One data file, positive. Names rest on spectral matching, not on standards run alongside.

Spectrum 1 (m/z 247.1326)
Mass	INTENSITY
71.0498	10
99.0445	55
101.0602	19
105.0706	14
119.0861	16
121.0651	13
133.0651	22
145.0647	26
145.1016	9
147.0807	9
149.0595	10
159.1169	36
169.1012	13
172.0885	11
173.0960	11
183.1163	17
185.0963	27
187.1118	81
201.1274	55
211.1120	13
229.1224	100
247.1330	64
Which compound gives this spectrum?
Ion formula C15H19O3+; adduct and structure open. Estimated probability 1.00. RT 207 s.
Assigned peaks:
  71.0498 C4H7O+ (loss of C11H12O2)
  99.0445 C5H7O2+ (loss of C10H12O)
  101.0602 C5H9O2+ (loss of C10H10O)
  105.0706 C8H9+ (loss of C7H10O3)
  119.0861 C9H11+ (loss of C6H8O3)
  121.0651 C8H9O+ (loss of C7H10O2)
  133.0651 C9H9O+ (loss of C6H10O2)
  145.0647 C10H9O+ (loss of C5H10O2)
  145.1016 C11H13+ (loss of C4H6O3)
  147.0807 C10H11O+ (loss of C5H8O2)
  149.0595 C9H9O2+ (loss of C6H10O)
  159.1169 C12H15+ (loss of C3H4O3)
  169.1012 C13H13+ (loss of C2H6O3)
  172.0885 C12H12O+•
  173.0960 C12H13O+ (loss of C3H6O2)
  183.1163 C14H15+ (loss of CH2O2 + H2O)
  185.0963 C13H13O+ (loss of C2H6O2)
  187.1118 C13H15O+ (loss of C2H4O2)
  201.1274 C14H17O+ (loss of CH2O2)
  211.1120 C15H15O+ (loss of 2 H2O)
  229.1224 C15H17O2+ (loss of H2O)
  247.1330 C15H19O3+ precursor

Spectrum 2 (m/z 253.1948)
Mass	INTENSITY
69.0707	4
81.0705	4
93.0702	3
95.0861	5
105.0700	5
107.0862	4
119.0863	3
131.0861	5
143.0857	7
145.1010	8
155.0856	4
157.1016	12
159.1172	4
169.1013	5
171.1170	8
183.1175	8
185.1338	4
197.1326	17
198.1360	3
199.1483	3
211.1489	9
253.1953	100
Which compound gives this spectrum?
Ion formula C19H25+; adduct and structure open. Estimated probability 1.00. RT 208 s.
Assigned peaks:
  69.0707 C5H9+ (loss of C14H16)
  81.0705 C6H9+ (loss of C13H16)
  93.0702 C7H9+ (loss of C12H16)
  95.0861 C7H11+ (loss of C12H14)
  105.0700 C8H9+ (loss of C11H16)
  107.0862 C8H11+ (loss of C11H14)
  119.0863 C9H11+ (loss of C10H14)
  131.0861 C10H11+ (loss of C9H14)
  143.0857 C11H11+ (loss of C8H14)
  145.1010 C11H13+ (loss of C8H12)
  155.0856 C12H11+ (loss of C7H14)
  157.1016 C12H13+ (loss of C7H12)
  159.1172 C12H15+ (loss of C7H10)
  169.1013 C13H13+ (loss of C6H12)
  171.1170 C13H15+ (loss of C6H10)
  183.1175 C14H15+ (loss of C5H10)
  185.1338 C14H17+ (loss of C5H8)
  197.1326 C15H17+ (loss of C4H8)
  199.1483 C15H19+ (loss of C4H6)
  211.1489 C16H19+ (loss of C3H6)
  253.1953 C19H25+ precursor
Possible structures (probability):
  Dehydroepiandrosterone, CC12CCC3C(CC=C4CC(O)CCC43C)C1CCC2=O as [M+H-2H2O]+, p=22%
  Cc1ccc2c(c1)C(O)CC1C2CCC2(C)CCCC12 as [M+H-H2O]+, p=3%
  other, p=75%

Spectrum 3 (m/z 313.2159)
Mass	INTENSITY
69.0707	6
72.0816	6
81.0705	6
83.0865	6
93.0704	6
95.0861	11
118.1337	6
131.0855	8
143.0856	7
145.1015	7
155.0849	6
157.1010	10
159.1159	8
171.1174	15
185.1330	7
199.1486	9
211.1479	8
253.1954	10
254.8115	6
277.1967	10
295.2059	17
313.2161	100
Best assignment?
Ion formula C21H29O2+; adduct and structure open. Estimated probability 1.00. RT 211 s.
Assigned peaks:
  69.0707 C5H9+
  81.0705 C6H9+
  83.0865 C6H11+
  93.0704 C7H9+
  95.0861 C7H11+
  131.0855 C10H11+ (loss of C11H18O2)
  143.0856 C11H11+ (loss of C10H18O2)
  145.1015 C11H13+ (loss of C10H16O2)
  155.0849 C12H11+ (loss of C9H18O2)
  157.1010 C12H13+ (loss of C9H16O2)
  171.1174 C13H15+ (loss of C8H14O2)
  185.1330 C14H17+ (loss of C7H12O2)
  199.1486 C15H19+ (loss of C6H10O2)
  211.1479 C16H19+ (loss of C5H10O2)
  253.1954 C19H25+ (loss of C2H4O2)
  277.1967 C21H25+ (loss of 2 H2O)
  295.2059 C21H27O+ (loss of H2O)
  313.2161 C21H29O2+ precursor
Possible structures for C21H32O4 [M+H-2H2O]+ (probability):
  Ataprost, O=C(O)CCCC=C1CC2CC(O)C(C=CC(O)C3CCCC3)C2C1, p=15%
  CCC=CCC(O)C=CC1C(O)CC2CC(=CCCCC(=O)O)CC21, p=5%
  other, p=80%

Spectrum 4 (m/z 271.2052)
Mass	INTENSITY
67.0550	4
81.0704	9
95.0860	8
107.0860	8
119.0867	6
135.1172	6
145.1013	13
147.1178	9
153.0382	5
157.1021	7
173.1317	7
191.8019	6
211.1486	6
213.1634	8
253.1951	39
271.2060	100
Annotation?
Ion formula C19H27O+; adduct and structure open. Likely class: Steroids and steroid derivatives. Estimated probability 1.00. RT 212 s.
Assigned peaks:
  67.0550 C5H7+
  81.0704 C6H9+ (loss of C13H18O)
  95.0860 C7H11+ (loss of C12H16O)
  107.0860 C8H11+ (loss of C11H16O)
  119.0867 C9H11+ (loss of C10H16O)
  135.1172 C10H15+ (loss of C9H12O)
  145.1013 C11H13+ (loss of C8H14O)
  147.1178 C11H15+ (loss of C8H12O)
  157.1021 C12H13+ (loss of C7H14O)
  211.1486 C16H19+ (loss of C3H8O)
  213.1634 C16H21+ (loss of C3H6O)
  253.1951 C19H25+ (loss of H2O)
  271.2060 C19H27O+ precursor

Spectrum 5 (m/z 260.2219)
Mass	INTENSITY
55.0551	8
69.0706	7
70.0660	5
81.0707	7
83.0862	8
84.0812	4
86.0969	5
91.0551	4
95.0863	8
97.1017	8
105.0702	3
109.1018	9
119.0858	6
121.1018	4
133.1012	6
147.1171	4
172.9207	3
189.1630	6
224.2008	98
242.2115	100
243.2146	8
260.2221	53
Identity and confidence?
C14H30NO3+; most likely C14H29NO3 as [M+H]+. No structure assigned. Likely class: Fatty Acyls. Estimated probability 0.98. RT 213 s.
Assigned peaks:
  55.0551 C4H7+
  69.0706 C5H9+ (loss of C9H21NO3)
  70.0660 C4H8N+ (loss of C10H22O3)
  81.0707 C6H9+ (loss of C8H21NO3)
  83.0862 C6H11+ (loss of C8H19NO3)
  86.0969 C5H12N+ (loss of C9H18O3)
  95.0863 C7H11+ (loss of C7H19NO3)
  97.1017 C7H13+ (loss of C7H17NO3)
  109.1018 C8H13+ (loss of C6H17NO3)
  119.0858 C9H11+ (loss of C5H19NO3)
  133.1012 C10H13+ (loss of C4H17NO3)
  224.2008 C14H26NO+ (loss of 2 H2O)
  242.2115 C14H28NO2+ (loss of H2O)
  260.2221 C14H30NO3+ precursor

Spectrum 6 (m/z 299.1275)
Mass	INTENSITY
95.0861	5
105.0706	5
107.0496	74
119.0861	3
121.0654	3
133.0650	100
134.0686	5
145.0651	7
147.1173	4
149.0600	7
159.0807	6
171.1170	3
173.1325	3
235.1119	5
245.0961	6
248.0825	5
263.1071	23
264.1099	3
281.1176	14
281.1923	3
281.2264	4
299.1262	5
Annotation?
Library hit: Enterolactone; C18H18O4; [M+H]+; c1ccc(CC2C(=O)OCC2Cc2cccc(O)c2)cc1O. Class: Lignans, neolignans and related compounds > Furanoid lignans. RT 214 s.
Assigned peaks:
  105.0706 C8H9+ (loss of C10H10O4)
  107.0496 C7H7O+ (*Cc1cccc(O)c1)
  121.0654 C8H9O+ (loss of C10H10O3)
  133.0650 C9H9O+ (loss of C9H10O3)
  145.0651 C10H9O+ (loss of C8H10O3)
  149.0600 C9H9O2+ (loss of C9H10O2)
  159.0807 C11H11O+ (loss of C7H8O3)
  235.1119 C17H15O+ (loss of CH2O2 + H2O)
  245.0961 C18H13O+ (loss of 3 H2O)
  263.1071 C18H15O2+ (loss of 2 H2O)
  281.1176 C18H17O3+ (loss of H2O)
  299.1262 C18H19O4+ precursor

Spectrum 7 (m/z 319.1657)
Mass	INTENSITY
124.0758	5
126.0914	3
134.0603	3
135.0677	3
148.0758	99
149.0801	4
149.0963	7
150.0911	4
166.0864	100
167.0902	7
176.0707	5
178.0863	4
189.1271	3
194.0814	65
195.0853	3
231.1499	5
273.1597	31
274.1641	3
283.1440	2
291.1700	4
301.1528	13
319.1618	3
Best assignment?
C17H23N2O4+; most likely C17H22N2O4 as [M+H]+. No structure assigned. Estimated probability 0.96. RT 216 s.
Assigned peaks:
  124.0758 C7H10NO+ (loss of C10H13NO3)
  148.0758 C9H10NO+ (loss of C8H13NO3)
  149.0963 C10H13O+ (loss of C7H10N2O3)
  166.0864 C9H12NO2+ (loss of C8H11NO2)
  176.0707 C10H10NO2+ (loss of C7H13NO2)
  194.0814 C10H12NO3+ (loss of C7H11NO)
  231.1499 C14H19N2O+ (loss of C3H4O3)
  273.1597 C16H21N2O2+ (loss of CH2O2)

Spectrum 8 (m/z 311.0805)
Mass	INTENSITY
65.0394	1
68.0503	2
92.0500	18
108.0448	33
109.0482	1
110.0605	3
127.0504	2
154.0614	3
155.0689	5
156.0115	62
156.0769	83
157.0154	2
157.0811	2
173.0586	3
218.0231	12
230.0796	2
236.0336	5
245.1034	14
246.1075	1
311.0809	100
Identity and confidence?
C12H14N4O4S, seen as [M+H]+. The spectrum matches Sulfadimethoxine, COc1cc(NS(=O)(=O)c2ccc(N)cc2)nc(OC)n1 (MSI level 2). Alternative with the same formula: Sulfadoxine (COc1ncnc(NS(=O)(=O)c2ccc(N)cc2)c1OC). Compound class: Benzenoids / Benzene and substituted derivatives. RT 216 s.
Assigned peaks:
  65.0394 C5H5+
  92.0500 C6H6N+
  108.0448 C6H6NO+
  110.0605 C6H8NO+
  127.0504 C5H7N2O2+ (loss of C7H8N2O2S)
  154.0614 C6H8N3O2+ (loss of C6H7NO2S)
  156.0115 C6H6NO2S+ (loss of C6H9N3O2)
  156.0769 C6H10N3O2+ (loss of C6H5NO2S)
  218.0231 C6H8N3O4S+ (loss of C6H7N)
  245.1034 C12H13N4O2+ (loss of H2O2S)
  311.0809 C12H15N4O4S+ precursor

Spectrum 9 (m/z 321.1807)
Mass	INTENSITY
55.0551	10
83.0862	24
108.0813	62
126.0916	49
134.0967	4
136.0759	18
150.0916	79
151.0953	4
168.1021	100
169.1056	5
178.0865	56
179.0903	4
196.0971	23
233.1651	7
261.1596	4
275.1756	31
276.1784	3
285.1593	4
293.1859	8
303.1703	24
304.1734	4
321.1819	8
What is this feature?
C17H25N2O4+; most likely C17H24N2O4 as [M+H]+. No structure assigned. Estimated probability 0.92. RT 220 s.
Assigned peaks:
  55.0551 C4H7+
  83.0862 C6H11+
  108.0813 C7H10N+
  126.0916 C7H12NO+ (loss of C10H13NO3)
  136.0759 C8H10NO+ (loss of C9H15NO3)
  150.0916 C9H12NO+ (loss of C8H13NO3)
  168.1021 C9H14NO2+ (loss of C8H11NO2)
  178.0865 C10H12NO2+ (loss of C7H13NO2)
  196.0971 C10H14NO3+ (loss of C7H11NO)
  233.1651 C14H21N2O+ (loss of C3H4O3)
  261.1596 C15H21N2O2+ (loss of C2H4O2)
  275.1756 C16H23N2O2+ (loss of CH2O2)
  293.1859 C16H25N2O3+ (loss of CO)
  303.1703 C17H23N2O3+ (loss of H2O)
  321.1819 C17H25N2O4+ precursor

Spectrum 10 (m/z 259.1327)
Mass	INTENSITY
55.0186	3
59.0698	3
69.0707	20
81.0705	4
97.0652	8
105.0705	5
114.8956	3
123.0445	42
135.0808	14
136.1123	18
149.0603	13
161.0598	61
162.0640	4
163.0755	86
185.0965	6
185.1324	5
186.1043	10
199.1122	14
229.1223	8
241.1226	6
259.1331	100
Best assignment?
Ion formula C16H19O3+; adduct and structure open. Estimated probability 1.00. RT 220 s.
Assigned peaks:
  69.0707 C5H9+ (loss of C11H10O3)
  81.0705 C6H9+ (loss of C10H10O3)
  97.0652 C6H9O+ (loss of C10H10O2)
  105.0705 C8H9+ (loss of C8H10O3)
  123.0445 C7H7O2+ (loss of C9H12O)
  135.0808 C9H11O+ (loss of C7H8O2)
  149.0603 C9H9O2+ (loss of C7H10O)
  161.0598 C10H9O2+ (loss of C6H10O)
  163.0755 C10H11O2+ (loss of C6H8O)
  185.0965 C13H13O+ (loss of C3H6O2)
  185.1324 C14H17+ (loss of C2H2O3)
  186.1043 C13H14O+•
  199.1122 C14H15O+ (loss of C2H4O2)
  229.1223 C15H17O2+ (loss of CH2O)
  241.1226 C16H17O2+ (loss of H2O)
  259.1331 C16H19O3+ precursor

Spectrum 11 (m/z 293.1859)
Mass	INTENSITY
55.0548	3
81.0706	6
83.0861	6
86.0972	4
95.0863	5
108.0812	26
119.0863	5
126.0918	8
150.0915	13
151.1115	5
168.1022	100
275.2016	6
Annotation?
Ion formula C16H25N2O3+; adduct and structure open. Estimated probability 0.98. RT 220 s.
Assigned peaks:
  81.0706 C6H9+
  83.0861 C6H11+
  95.0863 C7H11+ (loss of C9H14N2O3)
  108.0812 C7H10N+ (loss of C9H15NO3)
  119.0863 C9H11+ (loss of C7H14N2O3)
  126.0918 C7H12NO+ (loss of C9H13NO2)
  150.0915 C9H12NO+ (loss of C7H13NO2)
  151.1115 C10H15O+ (loss of C6H10N2O2)
  168.1022 C9H14NO2+ (loss of C7H11NO)

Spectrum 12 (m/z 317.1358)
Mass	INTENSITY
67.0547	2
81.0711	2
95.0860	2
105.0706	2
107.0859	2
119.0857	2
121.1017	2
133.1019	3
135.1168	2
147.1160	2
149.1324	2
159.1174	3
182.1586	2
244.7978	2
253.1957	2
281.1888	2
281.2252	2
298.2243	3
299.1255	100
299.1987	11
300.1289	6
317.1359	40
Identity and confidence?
C16H22NaO5+; most likely C16H22O5 as [M+Na]+. No structure assigned. Estimated probability 0.96. RT 221 s.
Assigned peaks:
  299.1255 C16H20NaO4+ (loss of H2O)
  317.1359 C16H22NaO5+ precursor

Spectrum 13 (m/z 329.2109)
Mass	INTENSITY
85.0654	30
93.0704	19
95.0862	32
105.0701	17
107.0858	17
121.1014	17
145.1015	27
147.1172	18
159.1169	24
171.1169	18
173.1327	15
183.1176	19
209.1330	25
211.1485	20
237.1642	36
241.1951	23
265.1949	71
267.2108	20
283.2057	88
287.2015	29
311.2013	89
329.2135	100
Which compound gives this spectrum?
Ion formula C21H29O3+; adduct and structure open. Estimated probability 0.99. RT 224 s.
Assigned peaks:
  85.0654 C5H9O+
  93.0704 C7H9+
  95.0862 C7H11+
  105.0701 C8H9+
  107.0858 C8H11+
  121.1014 C9H13+
  145.1015 C11H13+ (loss of C10H16O3)
  147.1172 C11H15+ (loss of C10H14O3)
  159.1169 C12H15+ (loss of C9H14O3)
  171.1169 C13H15+ (loss of C8H14O3)
  173.1327 C13H17+ (loss of C8H12O3)
  183.1176 C14H15+ (loss of C7H14O3)
  209.1330 C16H17+ (loss of C5H12O3)
  211.1485 C16H19+ (loss of C5H10O3)
  237.1642 C18H21+ (loss of C3H8O3)
  241.1951 C18H25+ (loss of C3H4O3)
  265.1949 C20H25+ (loss of CH2O2 + H2O)
  267.2108 C20H27+ (loss of CH2O3)
  283.2057 C20H27O+ (loss of CH2O2)
  287.2015 C19H27O2+ (loss of C2H2O)
  311.2013 C21H27O2+ (loss of H2O)
  329.2135 C21H29O3+ precursor
Possible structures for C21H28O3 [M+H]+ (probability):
  CC1OC(=O)C23CCC4C(CCC5CC(=O)CCC54C)C2=CCC13 (in silico), p=12%
  other, p=88%

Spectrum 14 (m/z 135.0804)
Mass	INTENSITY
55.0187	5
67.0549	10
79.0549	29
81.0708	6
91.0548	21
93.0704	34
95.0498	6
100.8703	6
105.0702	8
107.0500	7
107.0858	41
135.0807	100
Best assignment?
Ion formula C9H11O+; adduct and structure open. Estimated probability 1.00. RT 225 s.
Assigned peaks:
  55.0187 C3H3O+ (loss of C6H8)
  67.0549 C5H7+ (loss of C4H4O)
  79.0549 C6H7+ (loss of C3H4O)
  81.0708 C6H9+ (loss of C3H2O)
  91.0548 C7H7+ (loss of C2H4O)
  93.0704 C7H9+ (loss of C2H2O)
  95.0498 C6H7O+ (loss of C3H4)
  105.0702 C8H9+ (loss of CH2O)
  107.0500 C7H7O+ (loss of C2H4)
  107.0858 C8H11+ (loss of CO)
  135.0807 C9H11O+ precursor

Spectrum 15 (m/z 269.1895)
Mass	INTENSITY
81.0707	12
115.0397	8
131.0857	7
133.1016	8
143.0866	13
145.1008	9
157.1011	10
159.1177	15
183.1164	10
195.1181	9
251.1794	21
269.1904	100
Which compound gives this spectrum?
Ion formula C19H25O+; adduct and structure open. Likely class: Steroids and steroid derivatives. Estimated probability 1.00. RT 227 s.
Assigned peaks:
  81.0707 C6H9+ (loss of C13H16O)
  131.0857 C10H11+ (loss of C9H14O)
  133.1016 C10H13+ (loss of C9H12O)
  143.0866 C11H11+ (loss of C8H14O)
  145.1008 C11H13+ (loss of C8H12O)
  157.1011 C12H13+ (loss of C7H12O)
  159.1177 C12H15+ (loss of C7H10O)
  183.1164 C14H15+ (loss of C5H10O)
  195.1181 C15H15+ (loss of C4H10O)
  251.1794 C19H23+ (loss of H2O)
  269.1904 C19H25O+ precursor
Possible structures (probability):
  CC12CCC3C(C=CC4=CC=CCC43C)C1CCC2=O as [M+H]+, p=18%
  CC12CCC3C(C=CC4=CC(O)CCC43C)C1CCC2=O as [M+H-H2O]+ (in silico), p=11%
  7a hydroxy dhea, CC12CCC3C(C(O)C=C4CC(O)CCC43C)C1CCC2=O as [M+H-2H2O]+, p=7%
  other, p=64%

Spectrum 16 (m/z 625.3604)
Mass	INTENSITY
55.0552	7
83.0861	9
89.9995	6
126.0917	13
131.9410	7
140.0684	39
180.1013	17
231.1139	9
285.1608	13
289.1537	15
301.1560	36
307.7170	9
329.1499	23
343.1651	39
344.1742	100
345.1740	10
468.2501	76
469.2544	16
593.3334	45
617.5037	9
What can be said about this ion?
C34H49N4O7+; most likely C34H48N4O7 as [M+H]+. No structure assigned. Likely class: Tetrapyrroles and derivatives. Estimated probability 0.96. RT 230 s.
Assigned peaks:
  55.0552 C4H7+
  83.0861 C6H11+
  126.0917 C7H12NO+
  231.1139 C13H15N2O2+
  285.1608 C17H21N2O2+
  301.1560 C17H21N2O3+
  329.1499 C18H21N2O4+
  343.1651 C19H23N2O4+
  344.1742 C19H24N2O4+•
  468.2501 C26H34N3O5+ (loss of C8H15NO2)
  593.3334 C33H45N4O6+ (loss of CH4O)

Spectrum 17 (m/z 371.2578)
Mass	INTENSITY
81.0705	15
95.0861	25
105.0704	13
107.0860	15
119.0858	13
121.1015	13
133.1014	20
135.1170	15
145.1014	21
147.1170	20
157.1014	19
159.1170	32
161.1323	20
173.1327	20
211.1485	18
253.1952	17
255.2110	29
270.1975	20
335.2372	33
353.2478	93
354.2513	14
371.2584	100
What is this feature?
Ion formula C24H35O3+; adduct and structure open. Likely class: Steroids and steroid derivatives. Estimated probability 1.00. RT 231 s.
Assigned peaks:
  81.0705 C6H9+
  95.0861 C7H11+
  105.0704 C8H9+
  107.0860 C8H11+
  119.0858 C9H11+
  121.1015 C9H13+
  133.1014 C10H13+
  135.1170 C10H15+
  145.1014 C11H13+
  147.1170 C11H15+
  157.1014 C12H13+
  159.1170 C12H15+
  161.1323 C12H17+
  173.1327 C13H17+ (loss of C11H18O3)
  211.1485 C16H19+ (loss of C8H16O3)
  253.1952 C19H25+ (loss of C5H10O3)
  255.2110 C19H27+ (loss of C5H8O3)
  270.1975 C19H26O+•
  335.2372 C24H31O+ (loss of 2 H2O)
  353.2478 C24H33O2+ (loss of H2O)
  371.2584 C24H35O3+ precursor

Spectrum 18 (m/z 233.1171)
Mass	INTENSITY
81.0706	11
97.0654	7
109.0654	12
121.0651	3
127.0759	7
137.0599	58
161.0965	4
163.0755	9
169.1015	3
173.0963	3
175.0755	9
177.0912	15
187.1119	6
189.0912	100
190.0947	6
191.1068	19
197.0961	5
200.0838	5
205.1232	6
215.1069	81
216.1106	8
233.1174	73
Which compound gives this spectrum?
Ion formula C14H17O3+; adduct and structure open. Estimated probability 1.00. RT 231 s.
Assigned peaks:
  81.0706 C6H9+ (loss of C8H8O3)
  97.0654 C6H9O+ (loss of C8H8O2)
  109.0654 C7H9O+ (loss of C7H8O2)
  127.0759 C7H11O2+ (loss of C7H6O)
  137.0599 C8H9O2+ (loss of C6H8O)
  161.0965 C11H13O+ (loss of C3H4O2)
  163.0755 C10H11O2+ (loss of C4H6O)
  175.0755 C11H11O2+ (loss of C3H6O)
  177.0912 C11H13O2+ (loss of C3H4O)
  187.1119 C13H15O+ (loss of CH2O2)
  189.0912 C12H13O2+ (loss of C2H4O)
  191.1068 C12H15O2+ (loss of C2H2O)
  197.0961 C14H13O+ (loss of 2 H2O)
  205.1232 C13H17O2+ (loss of CO)
  215.1069 C14H15O2+ (loss of H2O)
  233.1174 C14H17O3+ precursor

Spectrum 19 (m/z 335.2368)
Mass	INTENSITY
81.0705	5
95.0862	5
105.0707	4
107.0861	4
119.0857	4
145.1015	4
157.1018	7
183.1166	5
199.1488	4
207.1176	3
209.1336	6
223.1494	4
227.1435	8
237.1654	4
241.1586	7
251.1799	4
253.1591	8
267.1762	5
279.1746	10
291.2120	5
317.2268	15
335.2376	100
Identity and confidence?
Ion formula C24H31O+; adduct and structure open. Possibly formed in the source. Estimated probability 0.91. Co-elutes with scan 17, which gives this ion as a fragment: possibly formed in the source. RT 232 s.
Assigned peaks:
  81.0705 C6H9+
  95.0862 C7H11+
  105.0707 C8H9+
  107.0861 C8H11+
  119.0857 C9H11+
  145.1015 C11H13+ (loss of C13H18O)
  157.1018 C12H13+ (loss of C12H18O)
  183.1166 C14H15+ (loss of C10H16O)
  199.1488 C15H19+ (loss of C9H12O)
  207.1176 C16H15+ (loss of C8H16O)
  209.1336 C16H17+ (loss of C8H14O)
  223.1494 C17H19+ (loss of C7H12O)
  227.1435 C16H19O+ (loss of C8H12)
  241.1586 C17H21O+ (loss of C7H10)
  251.1799 C19H23+ (loss of C5H8O)
  253.1591 C18H21O+ (loss of C6H10)
  279.1746 C20H23O+ (loss of C4H8)
  291.2120 C22H27+ (loss of C2H4O)
  317.2268 C24H29+ (loss of H2O)
  335.2376 C24H31O+ precursor

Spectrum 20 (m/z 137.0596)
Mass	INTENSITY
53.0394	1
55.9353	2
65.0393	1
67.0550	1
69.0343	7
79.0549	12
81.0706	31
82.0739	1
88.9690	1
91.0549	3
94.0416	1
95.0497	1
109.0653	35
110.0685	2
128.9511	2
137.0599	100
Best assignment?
Ion formula C8H9O2+; adduct and structure open. Estimated probability 1.00. RT 232 s.
Assigned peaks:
  69.0343 C4H5O+ (loss of C4H4O)
  79.0549 C6H7+ (loss of C2H2O2)
  81.0706 C6H9+ (loss of C2O2)
  91.0549 C7H7+ (loss of CH2O2)
  109.0653 C7H9O+ (loss of CO)
  137.0599 C8H9O2+ precursor

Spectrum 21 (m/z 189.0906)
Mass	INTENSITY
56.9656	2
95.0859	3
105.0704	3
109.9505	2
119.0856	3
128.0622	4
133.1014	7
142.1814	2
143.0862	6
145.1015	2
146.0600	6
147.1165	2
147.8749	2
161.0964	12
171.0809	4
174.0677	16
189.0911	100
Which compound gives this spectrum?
Ion formula C12H13O2+; adduct and structure open. Estimated probability 1.00. RT 232 s.
Assigned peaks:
  105.0704 C8H9+ (loss of C4H4O2)
  119.0856 C9H11+ (loss of C3H2O2)
  128.0622 C10H8+•
  133.1014 C10H13+ (loss of C2O2)
  143.0862 C11H11+ (loss of CH2O2)
  145.1015 C11H13+ (loss of CO2)
  161.0964 C11H13O+ (loss of CO)
  171.0809 C12H11O+ (loss of H2O)
  174.0677 C11H10O2+•
  189.0911 C12H13O2+ precursor

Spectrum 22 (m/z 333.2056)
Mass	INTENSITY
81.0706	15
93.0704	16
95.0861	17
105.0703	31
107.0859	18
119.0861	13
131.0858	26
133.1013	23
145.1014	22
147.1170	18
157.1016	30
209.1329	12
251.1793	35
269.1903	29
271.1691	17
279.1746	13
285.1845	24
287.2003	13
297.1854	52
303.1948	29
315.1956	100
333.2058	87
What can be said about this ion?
C20H29O4+; most likely C20H28O4 as [M+H]+. No structure assigned. Estimated probability 0.75. RT 236 s.
Assigned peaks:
  81.0706 C6H9+
  93.0704 C7H9+
  95.0861 C7H11+
  105.0703 C8H9+
  107.0859 C8H11+
  119.0861 C9H11+
  131.0858 C10H11+
  133.1013 C10H13+
  145.1014 C11H13+ (loss of C9H16O4)
  147.1170 C11H15+ (loss of C9H14O4)
  157.1016 C12H13+ (loss of C8H16O4)
  251.1793 C19H23+ (loss of CH6O4)
  269.1903 C19H25O+ (loss of CH2O2 + H2O)
  271.1691 C18H23O2+ (loss of C2H6O2)
  279.1746 C20H23O+ (loss of 3 H2O)
  287.2003 C19H27O2+ (loss of CH2O2)
  297.1854 C20H25O2+ (loss of 2 H2O)
  315.1956 C20H27O3+ (loss of H2O)
  333.2058 C20H29O4+ precursor

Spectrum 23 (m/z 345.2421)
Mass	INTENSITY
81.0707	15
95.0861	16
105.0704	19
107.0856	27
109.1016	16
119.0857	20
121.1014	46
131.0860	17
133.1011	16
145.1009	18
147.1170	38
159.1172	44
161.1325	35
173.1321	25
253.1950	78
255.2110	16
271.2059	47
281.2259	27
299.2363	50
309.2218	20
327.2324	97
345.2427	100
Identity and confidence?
Ion formula C22H33O3+; adduct and structure open. Estimated probability 1.00. RT 237 s.
Assigned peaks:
  81.0707 C6H9+
  95.0861 C7H11+
  105.0704 C8H9+
  107.0856 C8H11+
  109.1016 C8H13+
  119.0857 C9H11+
  121.1014 C9H13+
  131.0860 C10H11+
  133.1011 C10H13+
  145.1009 C11H13+
  147.1170 C11H15+ (loss of C11H18O3)
  159.1172 C12H15+ (loss of C10H18O3)
  161.1325 C12H17+ (loss of C10H16O3)
  173.1321 C13H17+ (loss of C9H16O3)
  253.1950 C19H25+ (loss of C3H8O3)
  255.2110 C19H27+ (loss of C3H6O3)
  271.2059 C19H27O+ (loss of C3H6O2)
  309.2218 C22H29O+ (loss of 2 H2O)
  327.2324 C22H31O2+ (loss of H2O)
  345.2427 C22H33O3+ precursor
Possible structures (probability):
  Dinorhyocholic acid, CC(C(=O)O)C1CCC2C3C(O)C(O)C4CC(O)CCC4(C)C3CCC12C as [M+H-2H2O]+, p=17%
  CC1C(=O)OC2CC3C4CCC5CC6OC6CC5(C)C4CCC3(C)C21 as [M+H]+, p=9%
  CC1C(=O)OC2CC3C4CCC5CC(O)C(O)CC5(C)C4CCC3(C)C21 as [M+H-H2O]+, p=7%
  CC(C(=O)O)C1CCC2C3CC(=O)C45CC4CCC5(C)C3CCC12C as [M+H]+, p=4%
  CC1C(=O)OC2CC3C4CCC5CC(=O)CCC5(C)C4CCC3(C)C21 as [M+H]+, p=4%
  other, p=59%

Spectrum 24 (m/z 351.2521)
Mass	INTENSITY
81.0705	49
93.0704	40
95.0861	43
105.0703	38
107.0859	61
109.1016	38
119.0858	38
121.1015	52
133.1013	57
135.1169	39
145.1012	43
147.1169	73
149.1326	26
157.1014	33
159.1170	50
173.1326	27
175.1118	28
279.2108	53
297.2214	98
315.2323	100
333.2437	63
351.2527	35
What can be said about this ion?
C21H35O4+; most likely C21H34O4 as [M+H]+. No structure assigned. Likely class: Steroids and steroid derivatives. Estimated probability 0.95. RT 238 s.
Assigned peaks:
  81.0705 C6H9+
  93.0704 C7H9+
  95.0861 C7H11+
  105.0703 C8H9+
  107.0859 C8H11+
  109.1016 C8H13+
  119.0858 C9H11+
  121.1015 C9H13+
  133.1013 C10H13+
  135.1169 C10H15+
  145.1012 C11H13+
  147.1169 C11H15+
  149.1326 C11H17+
  157.1014 C12H13+ (loss of C9H22O4)
  159.1170 C12H15+ (loss of C9H20O4)
  173.1326 C13H17+ (loss of C8H18O4)
  175.1118 C12H15O+ (loss of C9H20O3)
  279.2108 C21H27+ (loss of H8O4)
  297.2214 C21H29O+ (loss of 3 H2O)
  315.2323 C21H31O2+ (loss of 2 H2O)
  333.2437 C21H33O3+ (loss of H2O)
  351.2527 C21H35O4+ precursor
Possible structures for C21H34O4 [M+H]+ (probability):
  3alpha,20alpha,21-Trihydroxy-5beta-pregnane-11-one, CC12CC(=O)C3C(CCC4CC(O)CCC43C)C1CCC2C(O)CO, p=30%
  Pregnanetriolone, CC(O)C1(O)CCC2C3CCC4CC(O)CCC4(C)C3C(=O)CC21C, p=7%
  other, p=63%

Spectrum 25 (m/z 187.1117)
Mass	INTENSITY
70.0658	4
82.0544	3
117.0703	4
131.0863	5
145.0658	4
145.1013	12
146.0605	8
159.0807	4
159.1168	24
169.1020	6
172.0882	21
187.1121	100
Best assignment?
Precursor ion composition C13H15O+; no structure assigned. RT 238 s.
Assigned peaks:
  117.0703 C9H9+ (loss of C4H6O)
  131.0863 C10H11+ (loss of C3H4O)
  145.0658 C10H9O+ (loss of C3H6)
  145.1013 C11H13+ (loss of C2H2O)
  159.0807 C11H11O+ (loss of C2H4)
  159.1168 C12H15+ (loss of CO)
  169.1020 C13H13+ (loss of H2O)
  172.0882 C12H12O+•
  187.1121 C13H15O+ precursor

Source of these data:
Sample origin: Rattus norvegicus
Mass spectrometer: Q Exactive
Extract: methanol-water methanol-water (1:1)
Time: time point 4
Latitude and longitude as deposited: 42.06 N, 87.67 W
Sleep: sleep deprivation
Material: feces
Treatment: prebiotic diet (GOS and polydextrose)
Strain: Sprague Dawley
Method: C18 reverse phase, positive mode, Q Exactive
Dataset: ONR Primary - Stool and Plasma
